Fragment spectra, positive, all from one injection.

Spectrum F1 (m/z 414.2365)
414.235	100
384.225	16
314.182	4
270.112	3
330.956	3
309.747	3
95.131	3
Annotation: C21H33N3NaO4+; most likely C21H33N3O4 as [M+Na]+. No structure assigned. This ion alone may not settle the call. It comes off at 767 s.
Peak formulas, by exact mass: m/z 414.235 precursor; m/z 384.225 C20H31N3NaO3+ (CH2O lost); m/z 314.182 C16H25N3NaO2+

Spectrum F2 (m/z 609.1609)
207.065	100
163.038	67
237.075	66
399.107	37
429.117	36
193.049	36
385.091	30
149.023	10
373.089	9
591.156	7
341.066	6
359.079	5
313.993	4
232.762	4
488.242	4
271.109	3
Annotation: C31H29O13+; most likely C31H28O13 as [M+H]+. No structure assigned. It comes off at 893 s.
Peak formulas, by exact mass: m/z 429.117 C22H21O9+; m/z 359.079 C11H19O13+; m/z 237.075 C12H13O5+; m/z 207.065 C11H11O4+; m/z 193.049 C10H9O4+; m/z 163.038 C9H7O3+; m/z 149.023 C8H5O3+

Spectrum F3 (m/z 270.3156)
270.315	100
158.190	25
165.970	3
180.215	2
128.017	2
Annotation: Ion formula C18H40N+; adduct and structure open. Likely class: Organonitrogen compounds. It comes off at 822 s.
Peak formulas, by exact mass: m/z 270.315 precursor; m/z 158.190 C10H24N+

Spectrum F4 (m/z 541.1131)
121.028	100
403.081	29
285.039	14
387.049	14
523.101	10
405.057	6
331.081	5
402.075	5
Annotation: Ion formula C30H21O10+; adduct and structure open. It comes off at 763 s.
Peak formulas, by exact mass: m/z 523.101 C30H19O9+ (H2O lost); m/z 121.028 C7H5O2+

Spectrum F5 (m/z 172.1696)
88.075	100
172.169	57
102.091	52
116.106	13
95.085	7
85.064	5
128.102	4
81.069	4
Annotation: C10H22NO+; most likely C10H21NO as [M+H]+. No structure assigned. It comes off at 831 s.
Peak formulas, by exact mass: m/z 172.169 precursor; m/z 116.106 C6H14NO+ (C4H8 lost); m/z 102.091 C5H12NO+ (C5H10 lost); m/z 95.085 C7H11+ (C3H11NO lost); m/z 88.075 C4H10NO+ (C6H12 lost); m/z 85.064 C5H9O+ (C5H13N lost)
Structure candidates for C10H21NO [M+H]+, most likely first: 0.20 Decanamide, CCCCCCCCCC(N)=O; 0.80 other

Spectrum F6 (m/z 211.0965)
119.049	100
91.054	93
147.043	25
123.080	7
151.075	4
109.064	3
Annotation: C11H15O4+; most likely C11H14O4 as [M+H]+. No structure assigned. It comes off at 821 s.
Peak formulas, by exact mass: m/z 147.043 C9H7O2+ (C2H8O2 lost); m/z 123.080 C8H11O+ (C3H4O3 lost); m/z 119.049 C8H7O+ (C3H8O3 lost); m/z 91.054 C7H7+
Structure candidates for C11H14O4 [M+H]+, most likely first: 0.09 methyl 3-(5-methoxy-4-oxocyclohex-2-en-1-yl)prop-2-enoate, COC(=O)C=CC1C=CC(=O)C(OC)C1; 0.04 COC(=O)C=CC1CC1C=CC(=O)OC; 0.87 other

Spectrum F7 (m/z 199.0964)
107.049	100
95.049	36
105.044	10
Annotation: C10H15O4+; most likely C10H14O4 as [M+H]+. No structure assigned. It comes off at 774 s.
Peak formulas, by exact mass: m/z 107.049 C7H7O+ (C3H8O3 lost); m/z 95.049 C6H7O+

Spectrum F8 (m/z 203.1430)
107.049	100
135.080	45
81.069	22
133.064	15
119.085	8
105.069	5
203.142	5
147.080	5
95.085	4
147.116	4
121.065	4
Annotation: Ion formula C14H19O+; adduct and structure open. It comes off at 893 s.
Peak formulas, by exact mass: m/z 203.142 precursor; m/z 147.116 C11H15+ (C3H4O lost); m/z 147.080 C10H11O+ (C4H8 lost); m/z 135.080 C9H11O+ (C5H8 lost); m/z 133.064 C9H9O+ (C5H10 lost); m/z 119.085 C9H11+ (C5H8O lost); m/z 107.049 C7H7O+ (C7H12 lost); m/z 105.069 C8H9+ (C6H10O lost); m/z 95.085 C7H11+; m/z 81.069 C6H9+

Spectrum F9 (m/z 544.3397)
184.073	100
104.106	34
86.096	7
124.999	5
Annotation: Fragments are those of a lysophosphatidylcholine. Mass fits LPC 20:4, C28H50NO7P, as [M+H]+. It comes off at 905 s.
Peak formulas, by exact mass: m/z 184.073 C5H15NO4P+; m/z 124.999 C2H6O4P+; m/z 104.106 C5H14NO+; m/z 86.096 C5H12N+

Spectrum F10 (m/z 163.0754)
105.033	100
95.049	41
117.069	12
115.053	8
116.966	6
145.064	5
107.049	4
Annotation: Ion formula C10H11O2+; adduct and structure open. It comes off at 762 s.
Peak formulas, by exact mass: m/z 145.064 C10H9O+ (H2O lost); m/z 117.069 C9H9+ (CH2O2 lost); m/z 115.053 C9H7+ (CH4O2 lost); m/z 105.033 C7H5O+ (C3H6O lost); m/z 95.049 C6H7O+ (C4H4O lost)

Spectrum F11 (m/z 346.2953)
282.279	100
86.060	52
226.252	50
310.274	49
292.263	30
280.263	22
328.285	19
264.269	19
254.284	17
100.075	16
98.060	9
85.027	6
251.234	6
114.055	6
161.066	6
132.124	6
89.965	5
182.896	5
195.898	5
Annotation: C19H40NO4+; most likely C19H39NO4 as [M+H]+. No structure assigned. It comes off at 779 s.
Peak formulas, by exact mass: m/z 292.263 C19H34NO+ (3 H2O lost); m/z 282.279 C18H36NO+ (CH2O2 + H2O lost); m/z 226.252 C15H32N+; m/z 114.055 C5H8NO2+; m/z 100.075 C5H10NO+; m/z 98.060 C5H8NO+; m/z 86.060 C4H8NO+; m/z 85.027 C4H5O2+
Structure candidates for C19H39NO4 [M+H]+, most likely first: 0.41 CCCCCCCCCCCCCC(O)C1NC(CO)C(O)C1O; 0.05 2-(hydroxymethyl)-1-tridecylpiperidine-3,4,5-triol, CCCCCCCCCCCCCN1CC(O)C(O)C(O)C1CO; 0.04 batzellaside C, CCCCCCCCCCCC(O)CC1CC(O)C(O)C(CO)N1; 0.03 CCCCCCCCCCCCC(O)C1C(O)C(O)C(CO)N1C (in silico); 0.47 other

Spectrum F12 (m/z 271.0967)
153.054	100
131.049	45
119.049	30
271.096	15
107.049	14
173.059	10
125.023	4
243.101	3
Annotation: C16H15O4+; most likely C16H14O4 as [M+H]+. No structure assigned. Likely class: Isoflavonoids. It comes off at 765 s.
Peak formulas, by exact mass: m/z 271.096 precursor; m/z 173.059 C11H9O2+ (C5H6O2 lost); m/z 153.054 C8H9O3+; m/z 131.049 C9H7O+; m/z 119.049 C8H7O+; m/z 107.049 C7H7O+

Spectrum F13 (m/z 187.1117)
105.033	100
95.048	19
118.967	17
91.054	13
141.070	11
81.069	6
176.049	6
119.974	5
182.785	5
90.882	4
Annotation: Ion formula C13H15O+; adduct and structure open. It comes off at 860 s.
Peak formulas, by exact mass: m/z 141.070 C11H9+ (C2H6O lost); m/z 105.033 C7H5O+ (C6H10 lost); m/z 95.048 C6H7O+ (C7H8 lost); m/z 91.054 C7H7+ (C6H8O lost); m/z 81.069 C6H9+

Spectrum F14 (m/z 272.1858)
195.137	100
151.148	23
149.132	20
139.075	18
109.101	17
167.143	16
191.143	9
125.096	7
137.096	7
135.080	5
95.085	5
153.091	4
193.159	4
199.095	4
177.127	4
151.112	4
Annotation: C14H26NO4+; most likely C14H22O4 as [M+NH4]+. No structure assigned. It comes off at 808 s.
Peak formulas, by exact mass: m/z 195.137 C12H19O2+ (C2H7NO2 lost); m/z 191.143 C13H19O+ (CH7NO3 lost); m/z 167.143 C11H19O+; m/z 153.091 C9H13O2+; m/z 151.148 C11H19+; m/z 149.132 C11H17+; m/z 139.075 C8H11O2+; m/z 137.096 C9H13O+; m/z 135.080 C9H11O+; m/z 125.096 C8H13O+; m/z 109.101 C8H13+; m/z 95.085 C7H11+

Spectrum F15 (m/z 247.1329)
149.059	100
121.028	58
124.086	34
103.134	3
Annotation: Ion formula C15H19O3+; adduct and structure open. It comes off at 805 s.
Peak formulas, by exact mass: m/z 149.059 C9H9O2+ (C6H10O lost); m/z 121.028 C7H5O2+

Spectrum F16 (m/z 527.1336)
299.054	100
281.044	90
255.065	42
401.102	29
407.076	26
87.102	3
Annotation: C30H23O9+; most likely C30H22O9 as [M+H]+. No structure assigned. Likely class: 2-arylbenzofuran flavonoids. It comes off at 754 s.
Peak formulas, by exact mass: m/z 407.076 C22H15O8+; m/z 299.054 C16H11O6+; m/z 281.044 C16H9O5+; m/z 255.065 C15H11O4+
Structure candidates for C30H22O9 [M+H]+, most likely first: 0.48 Daphnodorin A, O=C(c1c(O)cc(O)cc1O)c1c(-c2ccc(O)cc2)oc2cc(O)c3c(c12)OC(c1ccc(O)cc1)CC3; 0.52 other

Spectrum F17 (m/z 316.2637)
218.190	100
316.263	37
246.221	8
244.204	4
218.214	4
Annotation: Ion formula C21H34NO+; adduct and structure open. It comes off at 791 s.
Peak formulas, by exact mass: m/z 316.263 precursor; m/z 246.221 C17H28N+ (C4H6O lost); m/z 218.190 C15H24N+ (C6H10O lost)

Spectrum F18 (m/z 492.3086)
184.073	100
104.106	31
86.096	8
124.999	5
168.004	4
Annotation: LPC 16:2, C24H46NO7P, [M+H]+; lysophosphatidylcholine by its class-specific fragments. It comes off at 826 s.
Peak formulas, by exact mass: m/z 184.073 C5H15NO4P+; m/z 124.999 C2H6O4P+; m/z 104.106 C5H14NO+; m/z 86.096 C5H12N+

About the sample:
Sample origin: Sorghum bicolor
Instrument: Orbitrap Fusion
Material: root
Strain: accession PI56
Method: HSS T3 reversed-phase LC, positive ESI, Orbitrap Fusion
Dataset: Sorghum Root Metabolomics
Keywords: Sorghum, root, plant
MassIVE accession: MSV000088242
